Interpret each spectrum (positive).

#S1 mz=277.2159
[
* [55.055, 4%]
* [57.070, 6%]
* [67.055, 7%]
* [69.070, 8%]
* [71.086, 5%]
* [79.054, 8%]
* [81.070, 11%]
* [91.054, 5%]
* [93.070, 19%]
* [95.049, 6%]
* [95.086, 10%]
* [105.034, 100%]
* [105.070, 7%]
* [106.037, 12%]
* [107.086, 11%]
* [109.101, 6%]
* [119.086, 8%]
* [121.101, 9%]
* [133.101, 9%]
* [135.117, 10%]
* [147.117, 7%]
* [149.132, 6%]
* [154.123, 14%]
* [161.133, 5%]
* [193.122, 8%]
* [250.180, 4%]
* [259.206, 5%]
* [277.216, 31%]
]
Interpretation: Composition C18H29O2+; not identified further. Likely class: Fatty Acyls. Retention time: 3.8 min.

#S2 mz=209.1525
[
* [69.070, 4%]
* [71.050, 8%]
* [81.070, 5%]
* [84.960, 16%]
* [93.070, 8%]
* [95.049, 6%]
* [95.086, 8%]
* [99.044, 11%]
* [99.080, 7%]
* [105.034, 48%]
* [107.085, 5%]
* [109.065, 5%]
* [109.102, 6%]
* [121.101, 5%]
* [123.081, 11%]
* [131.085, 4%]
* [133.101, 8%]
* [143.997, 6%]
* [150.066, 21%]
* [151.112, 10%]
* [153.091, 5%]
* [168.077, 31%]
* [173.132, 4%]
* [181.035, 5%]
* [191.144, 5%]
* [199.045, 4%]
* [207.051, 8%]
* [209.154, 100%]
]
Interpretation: C13H21O2+; most likely C13H20O2 as [M+H]+. No structure assigned. Retention time: 3.8 min.
Possible structures for C13H20O2 [M+H]+ (probability): CC(=O)C=CC12OC1(C)CCCC2(C)C, p=0.08; hydroxy-beta-ionone, CC(=O)C=CC1=C(C)CC(O)CC1(C)C, p=0.07; none of these, p=0.85

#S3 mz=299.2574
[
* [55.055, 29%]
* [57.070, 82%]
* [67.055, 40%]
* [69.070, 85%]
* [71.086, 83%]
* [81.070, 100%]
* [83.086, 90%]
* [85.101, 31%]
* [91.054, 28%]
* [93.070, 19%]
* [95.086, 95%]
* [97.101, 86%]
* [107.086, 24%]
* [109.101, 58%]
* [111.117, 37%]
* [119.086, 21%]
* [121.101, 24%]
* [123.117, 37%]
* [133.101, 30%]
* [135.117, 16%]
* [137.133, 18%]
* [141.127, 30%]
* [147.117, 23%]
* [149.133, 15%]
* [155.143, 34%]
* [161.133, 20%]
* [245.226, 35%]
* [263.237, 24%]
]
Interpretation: C18H35O3+; most likely C18H34O3 as [M+H]+. No structure assigned. Retention time: 3.8 min.
Possible structures for C18H34O3 [M+H]+ (probability): 9-Oxooctadecanoic acid, CCCCCCCCCC(=O)CCCCCCCC(=O)O, p=0.46; 10-Oxooctadecanoic acid, CCCCCCCCC(=O)CCCCCCCCC(=O)O, p=0.05; FA 18:1+1O, CCCCCCCCC1OC1CCCCCCCC(=O)O, p=0.04; none of these, p=0.45

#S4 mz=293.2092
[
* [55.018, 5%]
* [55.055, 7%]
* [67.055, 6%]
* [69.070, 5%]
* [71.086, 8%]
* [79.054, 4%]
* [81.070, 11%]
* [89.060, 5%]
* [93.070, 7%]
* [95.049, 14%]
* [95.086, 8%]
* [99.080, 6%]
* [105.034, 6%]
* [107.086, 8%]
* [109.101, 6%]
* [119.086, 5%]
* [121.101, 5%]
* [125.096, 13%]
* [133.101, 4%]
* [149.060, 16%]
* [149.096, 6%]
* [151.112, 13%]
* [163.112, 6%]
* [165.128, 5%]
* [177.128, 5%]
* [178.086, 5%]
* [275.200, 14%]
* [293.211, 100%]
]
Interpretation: Composition C18H29O3+; not identified further. Retention time: 3.9 min.

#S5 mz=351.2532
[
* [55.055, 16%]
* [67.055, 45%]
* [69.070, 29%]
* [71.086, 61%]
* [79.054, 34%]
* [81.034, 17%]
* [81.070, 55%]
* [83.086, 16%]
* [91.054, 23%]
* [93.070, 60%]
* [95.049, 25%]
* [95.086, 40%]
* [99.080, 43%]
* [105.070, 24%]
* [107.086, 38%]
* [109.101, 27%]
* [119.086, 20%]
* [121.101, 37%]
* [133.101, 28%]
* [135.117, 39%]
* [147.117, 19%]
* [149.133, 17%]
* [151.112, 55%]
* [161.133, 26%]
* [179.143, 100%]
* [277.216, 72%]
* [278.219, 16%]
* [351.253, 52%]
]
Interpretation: Composition C21H35O4+; not identified further. Retention time: 4.0 min.

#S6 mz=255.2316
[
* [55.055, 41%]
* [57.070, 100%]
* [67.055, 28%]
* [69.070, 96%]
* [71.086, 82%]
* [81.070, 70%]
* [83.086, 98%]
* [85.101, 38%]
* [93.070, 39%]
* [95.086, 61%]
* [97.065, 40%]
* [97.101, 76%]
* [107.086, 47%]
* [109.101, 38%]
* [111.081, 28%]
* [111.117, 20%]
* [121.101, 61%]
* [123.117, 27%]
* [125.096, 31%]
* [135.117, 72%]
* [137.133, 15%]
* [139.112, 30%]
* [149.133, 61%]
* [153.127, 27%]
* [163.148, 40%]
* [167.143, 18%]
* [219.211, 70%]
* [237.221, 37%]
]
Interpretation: Composition C16H31O2+; not identified further. Likely class: Fatty Acyls. Retention time: 4.0 min.

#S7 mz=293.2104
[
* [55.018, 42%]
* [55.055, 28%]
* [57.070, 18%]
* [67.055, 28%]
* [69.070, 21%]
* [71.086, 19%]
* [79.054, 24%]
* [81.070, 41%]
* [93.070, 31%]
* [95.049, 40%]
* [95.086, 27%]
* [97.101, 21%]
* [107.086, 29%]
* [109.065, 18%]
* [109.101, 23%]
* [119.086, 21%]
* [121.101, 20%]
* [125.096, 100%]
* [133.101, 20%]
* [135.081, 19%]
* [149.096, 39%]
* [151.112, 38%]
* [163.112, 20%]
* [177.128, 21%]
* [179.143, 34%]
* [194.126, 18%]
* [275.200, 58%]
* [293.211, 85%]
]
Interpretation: Composition C18H29O3+; not identified further. Retention time: 4.1 min.

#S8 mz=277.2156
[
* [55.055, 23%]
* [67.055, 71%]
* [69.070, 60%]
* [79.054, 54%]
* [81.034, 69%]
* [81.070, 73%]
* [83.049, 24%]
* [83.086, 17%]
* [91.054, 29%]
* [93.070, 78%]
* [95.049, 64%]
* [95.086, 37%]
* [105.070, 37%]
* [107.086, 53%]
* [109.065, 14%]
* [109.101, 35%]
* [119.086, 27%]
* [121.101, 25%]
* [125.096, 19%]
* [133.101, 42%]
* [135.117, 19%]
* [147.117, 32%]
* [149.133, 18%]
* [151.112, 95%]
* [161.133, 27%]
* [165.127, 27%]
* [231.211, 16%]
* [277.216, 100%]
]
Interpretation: Composition C18H29O2+; not identified further. Retention time: 4.3 min.

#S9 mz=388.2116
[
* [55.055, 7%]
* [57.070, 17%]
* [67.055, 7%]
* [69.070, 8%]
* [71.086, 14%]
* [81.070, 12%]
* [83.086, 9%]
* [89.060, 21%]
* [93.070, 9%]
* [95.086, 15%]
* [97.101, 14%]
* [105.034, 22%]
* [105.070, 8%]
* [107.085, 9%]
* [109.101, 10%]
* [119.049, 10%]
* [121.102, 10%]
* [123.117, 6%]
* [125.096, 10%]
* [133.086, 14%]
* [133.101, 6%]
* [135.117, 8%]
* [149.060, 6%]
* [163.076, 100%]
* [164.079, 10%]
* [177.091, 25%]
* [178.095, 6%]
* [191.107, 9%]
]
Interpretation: C22H30NO5+; most likely C22H26O5 as [M+NH4]+. No structure assigned. Retention time: 4.4 min.

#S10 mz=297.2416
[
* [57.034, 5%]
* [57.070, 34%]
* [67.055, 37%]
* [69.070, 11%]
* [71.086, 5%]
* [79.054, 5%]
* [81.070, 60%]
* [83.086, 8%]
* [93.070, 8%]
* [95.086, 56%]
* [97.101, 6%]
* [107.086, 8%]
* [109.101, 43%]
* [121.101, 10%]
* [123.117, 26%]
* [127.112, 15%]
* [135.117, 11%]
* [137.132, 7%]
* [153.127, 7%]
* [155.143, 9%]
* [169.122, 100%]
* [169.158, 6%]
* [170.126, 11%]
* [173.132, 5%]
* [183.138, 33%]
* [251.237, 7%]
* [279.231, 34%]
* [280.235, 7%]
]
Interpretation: Composition C18H33O3+; not identified further. Retention time: 4.5 min.

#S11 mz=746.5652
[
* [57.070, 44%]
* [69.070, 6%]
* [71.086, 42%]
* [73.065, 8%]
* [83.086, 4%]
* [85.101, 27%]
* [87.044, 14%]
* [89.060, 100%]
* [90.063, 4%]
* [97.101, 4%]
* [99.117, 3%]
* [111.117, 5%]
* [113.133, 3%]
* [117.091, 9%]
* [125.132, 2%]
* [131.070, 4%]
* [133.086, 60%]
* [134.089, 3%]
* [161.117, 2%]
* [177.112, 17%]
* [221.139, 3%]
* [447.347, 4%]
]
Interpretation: C37H80NO13+; most likely C37H76O13 as [M+NH4]+. No structure assigned. Likely class: Organooxygen compounds. Retention time: 4.5 min.
Possible structures for C37H76O13 [M+NH4]+ (probability): CCCCCCCCCCCCCOCCOCCOCCOCCOCCOCCOCCOCCOCCOCCOCCOCCO, p=0.30; CC(C)CCCCCCCCCCOCCOCCOCCOCCOCCOCCOCCOCCOCCOCCOCCOCCO, p=0.06; none of these, p=0.64

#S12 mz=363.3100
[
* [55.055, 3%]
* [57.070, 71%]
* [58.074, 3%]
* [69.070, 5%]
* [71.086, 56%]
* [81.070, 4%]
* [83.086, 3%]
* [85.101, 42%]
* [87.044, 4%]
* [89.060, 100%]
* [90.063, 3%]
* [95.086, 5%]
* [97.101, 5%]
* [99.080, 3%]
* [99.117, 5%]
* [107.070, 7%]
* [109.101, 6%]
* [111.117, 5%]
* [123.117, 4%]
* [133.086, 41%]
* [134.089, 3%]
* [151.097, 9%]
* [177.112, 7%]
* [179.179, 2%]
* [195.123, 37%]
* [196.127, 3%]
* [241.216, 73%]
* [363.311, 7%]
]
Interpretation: Formula C20H42O5, ion [M+H]+. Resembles 3,6,9,12-Tetraoxatetracosan-1-ol (CCCCCCCCCCCCOCCOCCOCCOCCO) but not peak for peak; possibly an isomer. Chain isomers are possible. Retention time: 4.5 min.

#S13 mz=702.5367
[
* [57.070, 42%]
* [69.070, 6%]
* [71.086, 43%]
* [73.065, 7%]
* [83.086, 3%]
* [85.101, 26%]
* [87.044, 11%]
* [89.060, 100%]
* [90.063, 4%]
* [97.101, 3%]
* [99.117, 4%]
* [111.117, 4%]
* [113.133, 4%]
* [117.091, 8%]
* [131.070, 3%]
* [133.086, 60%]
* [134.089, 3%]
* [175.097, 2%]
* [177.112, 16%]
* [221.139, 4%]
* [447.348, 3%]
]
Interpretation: C35H76NO12+; most likely C35H72O12 as [M+NH4]+. No structure assigned. Likely class: Organooxygen compounds. Retention time: 4.5 min.
Possible structures for C35H72O12 [M+NH4]+ (probability): CCCCCCCCCCCCCOCCOCCOCCOCCOCCOCCOCCOCCOCCOCCOCCO, p=0.30; CC(C)CCCCCCCCCCOCCOCCOCCOCCOCCOCCOCCOCCOCCOCCOCCO, p=0.08; none of these, p=0.62

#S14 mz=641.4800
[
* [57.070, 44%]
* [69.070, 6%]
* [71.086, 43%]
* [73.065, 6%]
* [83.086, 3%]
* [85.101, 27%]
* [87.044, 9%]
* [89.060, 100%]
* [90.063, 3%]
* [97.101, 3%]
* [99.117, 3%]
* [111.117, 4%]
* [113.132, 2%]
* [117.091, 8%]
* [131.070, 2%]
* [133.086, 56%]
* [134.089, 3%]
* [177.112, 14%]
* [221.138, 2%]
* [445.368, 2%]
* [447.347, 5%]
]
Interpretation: C33H69O11+; most likely C33H68O11 as [M+H]+. No structure assigned. Likely class: Organooxygen compounds. Retention time: 4.6 min.
Possible structures for C33H68O11 [M+H]+ (probability): C13-Alcohol-10-ethoxylate, CCCCCCCCCCCCCOCCOCCOCCOCCOCCOCCOCCOCCOCCOCCO, p=0.30; CC(C)CCCCCCCCCCOCCOCCOCCOCCOCCOCCOCCOCCOCCOCCO, p=0.07; none of these, p=0.63

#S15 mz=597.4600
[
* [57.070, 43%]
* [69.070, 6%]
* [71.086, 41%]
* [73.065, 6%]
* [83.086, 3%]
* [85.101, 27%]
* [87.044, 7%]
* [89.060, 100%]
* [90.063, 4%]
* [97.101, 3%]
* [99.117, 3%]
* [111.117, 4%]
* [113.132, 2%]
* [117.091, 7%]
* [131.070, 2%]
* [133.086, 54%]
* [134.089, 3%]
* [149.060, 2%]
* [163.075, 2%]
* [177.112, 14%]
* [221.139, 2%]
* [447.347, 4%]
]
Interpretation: C31H65O10+; most likely C31H64O10 as [M+H]+. No structure assigned. Likely class: Organooxygen compounds. Retention time: 4.6 min.
Possible structures for C31H64O10 [M+H]+ (probability): CCCCCCCCCCCCCOCCOCCOCCOCCOCCOCCOCCOCCOCCO, p=0.29; CC(C)CCCCCCCCCCOCCOCCOCCOCCOCCOCCOCCOCCOCCO, p=0.06; CCCCCCCCCCC(C)COCCOCCOCCOCCOCCOCCOCCOCCOCCO, p=0.03; none of these, p=0.62

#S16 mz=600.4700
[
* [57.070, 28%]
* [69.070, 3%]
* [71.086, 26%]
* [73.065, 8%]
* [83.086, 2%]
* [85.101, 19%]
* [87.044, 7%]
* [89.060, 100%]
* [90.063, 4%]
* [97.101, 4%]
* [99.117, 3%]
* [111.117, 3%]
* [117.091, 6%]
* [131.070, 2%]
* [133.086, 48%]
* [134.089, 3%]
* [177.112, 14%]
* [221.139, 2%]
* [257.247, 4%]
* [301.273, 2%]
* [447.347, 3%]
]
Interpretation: C30H62O10, seen as [M+NH4]+. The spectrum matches Polidocanol, CCCCCCCCCCCCOCCOCCOCCOCCOCCOCCOCCOCCOCCO (MSI level 2). Chain, branch and double-bond positions are not determined. Compound class: Organic oxygen compounds > Organooxygen compounds. Retention time: 4.6 min.

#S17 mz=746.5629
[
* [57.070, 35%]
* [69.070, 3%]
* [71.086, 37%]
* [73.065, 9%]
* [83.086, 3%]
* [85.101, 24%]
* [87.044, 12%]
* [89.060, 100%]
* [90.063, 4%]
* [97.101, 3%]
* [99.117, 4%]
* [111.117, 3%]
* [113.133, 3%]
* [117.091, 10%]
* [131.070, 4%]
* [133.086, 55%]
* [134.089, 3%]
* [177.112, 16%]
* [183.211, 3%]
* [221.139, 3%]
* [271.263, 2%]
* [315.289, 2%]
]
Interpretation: C37H80NO13+; most likely C37H76O13 as [M+NH4]+. No structure assigned. Likely class: Organooxygen compounds. Retention time: 4.6 min.
Possible structures for C37H76O13 [M+NH4]+ (probability): CCCCCCCCCCCCCOCCOCCOCCOCCOCCOCCOCCOCCOCCOCCOCCOCCO, p=0.30; CC(C)CCCCCCCCCCOCCOCCOCCOCCOCCOCCOCCOCCOCCOCCOCCOCCO, p=0.06; none of these, p=0.64

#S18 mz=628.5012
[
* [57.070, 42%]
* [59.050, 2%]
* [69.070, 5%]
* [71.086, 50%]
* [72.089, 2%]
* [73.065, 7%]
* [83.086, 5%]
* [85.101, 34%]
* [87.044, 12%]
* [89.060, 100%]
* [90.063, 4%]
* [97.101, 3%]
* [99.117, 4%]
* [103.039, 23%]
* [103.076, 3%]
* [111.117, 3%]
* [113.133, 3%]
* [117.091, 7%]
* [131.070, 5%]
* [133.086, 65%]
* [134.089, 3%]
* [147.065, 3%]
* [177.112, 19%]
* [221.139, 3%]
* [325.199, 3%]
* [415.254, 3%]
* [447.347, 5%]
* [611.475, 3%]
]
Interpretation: Level 3: related to the [M+NH4]+ ion of Polidocanol, CCCCCCCCCCCCOCCOCCOCCOCCOCCOCCOCCOCCOCCO, with +C2H4 (+28.0313 Da). Ion C32H70NO10+, neutral C32H66O10. Likely change: C2H4 more (chain two carbons longer, or two methyls). The formula is firmer than the structure. Retention time: 4.7 min.

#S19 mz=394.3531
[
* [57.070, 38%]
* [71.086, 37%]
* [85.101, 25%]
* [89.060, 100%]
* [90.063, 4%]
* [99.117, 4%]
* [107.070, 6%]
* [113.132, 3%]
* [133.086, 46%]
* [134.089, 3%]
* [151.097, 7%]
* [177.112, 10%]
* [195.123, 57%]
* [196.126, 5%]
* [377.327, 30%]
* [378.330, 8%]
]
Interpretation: C21H48NO5+; most likely C21H44O5 as [M+NH4]+. No structure assigned. Retention time: 4.8 min.
Possible structures for C21H44O5 [M+NH4]+ (probability): 2-[2-[2-(2-tridecoxyethoxy)ethoxy]ethoxy]ethanol, CCCCCCCCCCCCCOCCOCCOCCOCCO, p=0.30; 2-[2-[2-[2-(11-methyldodecoxy)ethoxy]ethoxy]ethoxy]ethanol, CC(C)CCCCCCCCCCOCCOCCOCCOCCO, p=0.05; none of these, p=0.65

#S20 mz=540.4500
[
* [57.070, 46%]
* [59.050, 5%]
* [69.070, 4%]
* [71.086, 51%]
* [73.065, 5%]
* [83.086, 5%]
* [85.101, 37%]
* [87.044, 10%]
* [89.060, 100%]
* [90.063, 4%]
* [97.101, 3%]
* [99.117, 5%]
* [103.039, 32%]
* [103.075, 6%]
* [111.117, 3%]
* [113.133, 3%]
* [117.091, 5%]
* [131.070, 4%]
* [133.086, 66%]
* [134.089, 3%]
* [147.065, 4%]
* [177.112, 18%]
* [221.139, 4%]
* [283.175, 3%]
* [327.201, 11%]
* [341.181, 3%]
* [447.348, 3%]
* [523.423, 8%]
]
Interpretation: C28H62NO8+; most likely C28H58O8 as [M+NH4]+. No structure assigned. Retention time: 4.8 min.
Possible structures for C28H58O8 [M+NH4]+ (probability): CCCCCCCCCCCCCCOCCOCCOCCOCCOCCOCCOCCO, p=0.48; none of these, p=0.52

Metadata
Sample origin: Homo sapiens
MS platform: Q Exactive
Extract: ethanol-water (9:1)
Method: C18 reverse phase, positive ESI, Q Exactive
Time: day 4
Material: oral cavity swab
